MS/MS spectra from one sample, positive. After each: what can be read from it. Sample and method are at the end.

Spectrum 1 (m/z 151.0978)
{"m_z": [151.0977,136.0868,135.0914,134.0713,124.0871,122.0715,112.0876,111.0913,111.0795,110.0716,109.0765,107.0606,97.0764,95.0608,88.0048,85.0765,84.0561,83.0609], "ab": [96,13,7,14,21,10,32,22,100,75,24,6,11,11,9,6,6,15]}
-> Composition C7H11N4+; not identified further. Retention 382 s.
Fragment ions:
- 83.0609 C4H7N2+ (loss of C3H4N2)
- 84.0561 C3H6N3+ (loss of C4H5N)
- 85.0765 C4H9N2+ (loss of C3H2N2)
- 95.0608 C5H7N2+ (loss of C2H4N2)
- 97.0764 C5H9N2+ (loss of C2H2N2)
- 107.0606 C6H7N2+ (loss of CH4N2)
- 109.0765 C6H9N2+ (loss of CH2N2)
- 110.0716 C5H8N3+ (loss of C2H3N)
- 111.0913 C6H11N2+ (loss of CN2)
- 112.0876 C5H10N3+ (loss of C2HN)
- 122.0715 C6H8N3+ (loss of CH3N)
- 124.0871 C6H10N3+ (loss of HCN)
- 134.0713 C7H8N3+ (loss of NH3)
- 151.0977 C7H11N4+ precursor

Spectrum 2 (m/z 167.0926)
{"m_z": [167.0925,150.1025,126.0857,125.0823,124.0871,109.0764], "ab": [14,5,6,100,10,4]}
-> Composition C7H11N4O+; not identified further. Retention 384 s.
Fragment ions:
- 109.0764 C6H9N2+ (loss of CH2N2O)
- 124.0871 C6H10N3+ (loss of HNCO)
- 125.0823 C5H9N4+ (loss of C2H2O)
- 167.0925 C7H11N4O+ precursor

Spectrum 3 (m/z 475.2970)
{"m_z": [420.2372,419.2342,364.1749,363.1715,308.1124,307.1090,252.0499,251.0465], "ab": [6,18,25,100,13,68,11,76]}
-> C28H44O4P+; most likely C28H43O4P as [M+H]+. No structure assigned. Class: Organic phosphoric acids and derivatives. Retention 384 s.
Ranked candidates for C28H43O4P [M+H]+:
- bis(2,4-ditert-butylphenyl) hydrogen phosphate, CC(C)(C)c1ccc(OP(=O)(O)Oc2ccc(C(C)(C)C)cc2C(C)(C)C)c(C(C)(C)C)c1 0.30
- bis(2,6-ditert-butylphenyl) hydrogen phosphate, CC(C)(C)c1cccc(C(C)(C)C)c1OP(=O)(O)Oc1c(C(C)(C)C)cccc1C(C)(C)C 0.07
- CC(C)(C)CC(C)(C)c1ccc(OP(=O)(O)Oc2ccc(C(C)(C)CC(C)(C)C)cc2)cc1 0.04
- bis(3,5-ditert-butylphenyl) hydrogen phosphate, CC(C)(C)c1cc(OP(=O)(O)Oc2cc(C(C)(C)C)cc(C(C)(C)C)c2)cc(C(C)(C)C)c1 0.03
- not listed 0.56
Fragment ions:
- 251.0465 C12H12O4P+
- 307.1090 C16H20O4P+
- 363.1715 C20H28O4P+
- 419.2342 C24H36O4P+ (loss of C4H8)

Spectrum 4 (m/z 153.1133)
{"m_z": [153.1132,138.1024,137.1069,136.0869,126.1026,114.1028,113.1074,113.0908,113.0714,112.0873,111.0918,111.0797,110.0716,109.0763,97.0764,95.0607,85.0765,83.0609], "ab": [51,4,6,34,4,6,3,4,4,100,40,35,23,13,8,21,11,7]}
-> Composition C7H13N4+; not identified further. Retention 394 s.
Fragment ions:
- 83.0609 C4H7N2+ (loss of C3H6N2)
- 85.0765 C4H9N2+ (loss of C3H4N2)
- 95.0607 C5H7N2+ (loss of C2H6N2)
- 97.0764 C5H9N2+ (loss of C2H4N2)
- 109.0763 C6H9N2+ (loss of CH4N2)
- 110.0716 C5H8N3+ (loss of C2H5N)
- 111.0918 C6H11N2+ (loss of CH2N2)
- 112.0873 C5H10N3+ (loss of C2H3N)
- 114.1028 C5H12N3+ (loss of C2HN)
- 136.0869 C7H10N3+ (loss of NH3)
- 153.1132 C7H13N4+ precursor

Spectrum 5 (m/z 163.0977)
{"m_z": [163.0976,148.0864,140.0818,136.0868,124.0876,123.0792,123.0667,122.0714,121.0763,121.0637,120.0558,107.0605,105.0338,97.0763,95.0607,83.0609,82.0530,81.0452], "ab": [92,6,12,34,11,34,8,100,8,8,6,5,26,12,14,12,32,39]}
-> Composition C8H11N4+; not identified further. Retention 395 s.
Fragment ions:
- 81.0452 C4H5N2+ (loss of C4H6N2)
- 83.0609 C4H7N2+ (loss of C4H4N2)
- 95.0607 C5H7N2+ (loss of C3H4N2)
- 97.0763 C5H9N2+ (loss of C3H2N2)
- 107.0605 C6H7N2+ (loss of C2H4N2)
- 120.0558 C6H6N3+ (loss of C2H5N)
- 121.0763 C7H9N2+ (loss of CH2N2)
- 122.0714 C6H8N3+ (loss of C2H3N)
- 124.0876 C6H10N3+ (loss of C2HN)
- 136.0868 C7H10N3+ (loss of HCN)
- 163.0976 C8H11N4+ precursor

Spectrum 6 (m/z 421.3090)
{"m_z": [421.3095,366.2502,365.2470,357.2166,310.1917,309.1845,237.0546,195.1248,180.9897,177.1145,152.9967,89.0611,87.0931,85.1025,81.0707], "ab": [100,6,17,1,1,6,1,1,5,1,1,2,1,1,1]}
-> Unassigned. Retention 395 s.

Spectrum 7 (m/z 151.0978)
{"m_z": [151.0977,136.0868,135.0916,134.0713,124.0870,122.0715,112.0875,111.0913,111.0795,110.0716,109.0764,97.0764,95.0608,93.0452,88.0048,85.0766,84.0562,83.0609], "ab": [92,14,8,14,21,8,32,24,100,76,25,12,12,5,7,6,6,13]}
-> Composition C7H11N4+; not identified further. Possibly formed in the source. Retention 405 s.
Fragment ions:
- 83.0609 C4H7N2+ (loss of C3H4N2)
- 84.0562 C3H6N3+ (loss of C4H5N)
- 85.0766 C4H9N2+ (loss of C3H2N2)
- 93.0452 C5H5N2+ (loss of C2H6N2)
- 95.0608 C5H7N2+ (loss of C2H4N2)
- 97.0764 C5H9N2+ (loss of C2H2N2)
- 109.0764 C6H9N2+ (loss of CH2N2)
- 110.0716 C5H8N3+ (loss of C2H3N)
- 111.0913 C6H11N2+ (loss of CN2)
- 112.0875 C5H10N3+ (loss of C2HN)
- 122.0715 C6H8N3+ (loss of CH3N)
- 124.0870 C6H10N3+ (loss of HCN)
- 134.0713 C7H8N3+ (loss of NH3)
- 151.0977 C7H11N4+ precursor

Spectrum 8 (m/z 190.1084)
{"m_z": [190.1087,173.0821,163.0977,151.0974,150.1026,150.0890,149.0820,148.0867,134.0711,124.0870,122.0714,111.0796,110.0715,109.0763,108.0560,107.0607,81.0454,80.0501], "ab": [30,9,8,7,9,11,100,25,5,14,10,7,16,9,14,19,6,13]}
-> Composition C9H12N5+; not identified further. Retention 410 s.
Fragment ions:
- 80.0501 C5H6N+
- 81.0454 C4H5N2+
- 107.0607 C6H7N2+ (loss of C3H5N3)
- 108.0560 C5H6N3+ (loss of C4H6N2)
- 109.0763 C6H9N2+ (loss of C3H3N3)
- 110.0715 C5H8N3+ (loss of C4H4N2)
- 122.0714 C6H8N3+ (loss of C3H4N2)
- 124.0870 C6H10N3+ (loss of C3H2N2)
- 134.0711 C7H8N3+ (loss of C2H4N2)
- 148.0867 C8H10N3+ (loss of CH2N2)
- 149.0820 C7H9N4+ (loss of C2H3N)
- 150.1026 C8H12N3+ (loss of CN2)
- 151.0974 C7H11N4+ (loss of C2HN)
- 163.0977 C8H11N4+ (loss of HCN)
- 173.0821 C9H9N4+ (loss of NH3)
- 190.1087 C9H12N5+ precursor

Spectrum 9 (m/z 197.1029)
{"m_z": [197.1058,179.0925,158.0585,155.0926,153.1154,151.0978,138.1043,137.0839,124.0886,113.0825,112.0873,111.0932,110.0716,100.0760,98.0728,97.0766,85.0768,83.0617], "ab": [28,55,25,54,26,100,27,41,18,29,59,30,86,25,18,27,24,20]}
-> C8H13N4O2+; most likely C8H12N4O2 as [M+H]+. No structure assigned. Retention 413 s.
Ranked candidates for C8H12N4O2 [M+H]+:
- 2-acetamido-3-(1H-imidazol-5-yl)propanamide, CC(=O)NC(Cc1cnc[nH]1)C(N)=O 0.09
- N-acetyl-2-amino-3-(1H-imidazol-5-yl)propanamide, CC(=O)NC(=O)C(N)Cc1cnc[nH]1 0.06
- CC(=N)NC(Cc1cnc[nH]1)C(=O)O (in silico) 0.03
- not listed 0.82
Fragment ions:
- 85.0768 C4H9N2+
- 97.0766 C5H9N2+
- 100.0760 C5H10NO+ (loss of C3H3N3O)
- 110.0716 C5H8N3+ (loss of C3H5NO2)
- 112.0873 C5H10N3+ (loss of C3H3NO2)
- 113.0825 C4H9N4+ (loss of C4H4O2)
- 151.0978 C7H11N4+ (loss of CH2O2)
- 155.0926 C6H11N4O+ (loss of C2H2O)
- 179.0925 C8H11N4O+ (loss of H2O)
- 197.1058 C8H13N4O2+ precursor

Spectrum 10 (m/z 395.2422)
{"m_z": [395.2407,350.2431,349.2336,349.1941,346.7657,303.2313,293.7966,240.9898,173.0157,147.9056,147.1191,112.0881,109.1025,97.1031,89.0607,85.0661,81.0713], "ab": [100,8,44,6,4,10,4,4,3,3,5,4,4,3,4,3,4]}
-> Unassigned. Retention 416 s.

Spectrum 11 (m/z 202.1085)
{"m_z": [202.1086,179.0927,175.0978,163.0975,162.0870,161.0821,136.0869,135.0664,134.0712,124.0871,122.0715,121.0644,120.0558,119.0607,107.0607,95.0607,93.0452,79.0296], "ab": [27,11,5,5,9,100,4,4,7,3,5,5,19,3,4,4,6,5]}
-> Composition C10H12N5+; not identified further. Retention 421 s.
Fragment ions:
- 79.0296 C4H3N2+
- 93.0452 C5H5N2+
- 120.0558 C6H6N3+ (loss of C4H6N2)
- 122.0715 C6H8N3+ (loss of C4H4N2)
- 134.0712 C7H8N3+ (loss of C3H4N2)
- 161.0821 C8H9N4+ (loss of C2H3N)
- 163.0975 C8H11N4+ (loss of C2HN)
- 175.0978 C9H11N4+ (loss of HCN)
- 202.1086 C10H12N5+ precursor

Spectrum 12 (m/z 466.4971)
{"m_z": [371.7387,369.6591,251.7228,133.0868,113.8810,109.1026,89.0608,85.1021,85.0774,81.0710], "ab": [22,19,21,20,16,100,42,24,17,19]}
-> No annotation. Retention 422 s.

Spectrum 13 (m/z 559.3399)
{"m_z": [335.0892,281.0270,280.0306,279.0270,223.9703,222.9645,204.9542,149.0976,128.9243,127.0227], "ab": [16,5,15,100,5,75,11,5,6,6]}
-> No confident match or formula. Retention 426 s.

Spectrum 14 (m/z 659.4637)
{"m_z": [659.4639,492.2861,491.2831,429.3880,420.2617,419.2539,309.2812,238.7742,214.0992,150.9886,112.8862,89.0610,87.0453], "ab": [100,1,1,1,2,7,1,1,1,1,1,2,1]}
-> Unknown. Retention 429 s.

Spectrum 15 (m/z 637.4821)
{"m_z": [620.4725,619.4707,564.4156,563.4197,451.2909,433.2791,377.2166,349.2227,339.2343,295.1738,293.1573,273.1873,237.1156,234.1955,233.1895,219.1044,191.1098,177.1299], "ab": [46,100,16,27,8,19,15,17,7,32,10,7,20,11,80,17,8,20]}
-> Not annotated. Retention 429 s.

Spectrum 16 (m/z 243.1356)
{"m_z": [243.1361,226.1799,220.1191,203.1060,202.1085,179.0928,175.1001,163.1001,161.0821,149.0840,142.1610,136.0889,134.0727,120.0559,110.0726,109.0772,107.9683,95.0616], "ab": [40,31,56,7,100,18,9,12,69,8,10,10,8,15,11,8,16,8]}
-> Composition C12H15N6+; not identified further. This ion alone may not settle the call. Retention 430 s.
Fragment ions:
- 120.0559 C6H6N3+
- 161.0821 C8H9N4+ (loss of C4H6N2)
- 202.1085 C10H12N5+ (loss of C2H3N)
- 243.1361 C12H15N6+ precursor

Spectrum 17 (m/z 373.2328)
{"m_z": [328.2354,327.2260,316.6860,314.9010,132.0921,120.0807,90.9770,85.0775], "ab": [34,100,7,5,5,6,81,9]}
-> No annotation. Retention 435 s.

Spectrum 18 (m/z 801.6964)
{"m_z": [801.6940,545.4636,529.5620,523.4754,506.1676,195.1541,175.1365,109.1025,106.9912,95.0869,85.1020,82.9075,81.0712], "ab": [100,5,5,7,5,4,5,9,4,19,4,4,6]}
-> Unknown. Retention 435 s.

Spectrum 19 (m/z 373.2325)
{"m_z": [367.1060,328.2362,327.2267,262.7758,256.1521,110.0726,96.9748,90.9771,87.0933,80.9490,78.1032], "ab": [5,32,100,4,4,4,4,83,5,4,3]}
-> No annotation. Retention 441 s.

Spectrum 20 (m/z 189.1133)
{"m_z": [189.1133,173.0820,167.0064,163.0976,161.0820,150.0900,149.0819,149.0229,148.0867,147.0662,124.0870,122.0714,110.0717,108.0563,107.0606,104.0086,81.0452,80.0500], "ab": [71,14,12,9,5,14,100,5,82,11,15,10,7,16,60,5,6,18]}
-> Best ion formula, uncertain: C10H13N4+. Retention 441 s.
Fragment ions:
- 80.0500 C5H6N+
- 81.0452 C4H5N2+
- 107.0606 C6H7N2+ (loss of C4H6N2)
- 108.0563 C5H6N3+ (loss of C5H7N)
- 110.0717 C5H8N3+ (loss of C5H5N)
- 122.0714 C6H8N3+ (loss of C4H5N)
- 124.0870 C6H10N3+ (loss of C4H3N)
- 147.0662 C7H7N4+ (loss of C3H6)
- 148.0867 C8H10N3+ (loss of C2H3N)
- 149.0819 C7H9N4+ (loss of C3H4)
- 150.0900 C7H10N4+•
- 161.0820 C8H9N4+ (loss of C2H4)
- 163.0976 C8H11N4+ (loss of C2H2)
- 173.0820 C9H9N4+ (loss of CH4)
- 189.1133 C10H13N4+ precursor

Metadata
Study organism: Bike
Mass spectrometer: Q Exactive
Study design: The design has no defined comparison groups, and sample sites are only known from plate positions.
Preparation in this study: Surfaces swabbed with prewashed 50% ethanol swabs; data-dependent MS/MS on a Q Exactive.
Sample metadata: extract: 50% ethanol swab; setting: bike and helmet surfaces; material: swab of bike, helmet or lock surface
Title: Wide MS Course Human Habitat Group 1
Accession: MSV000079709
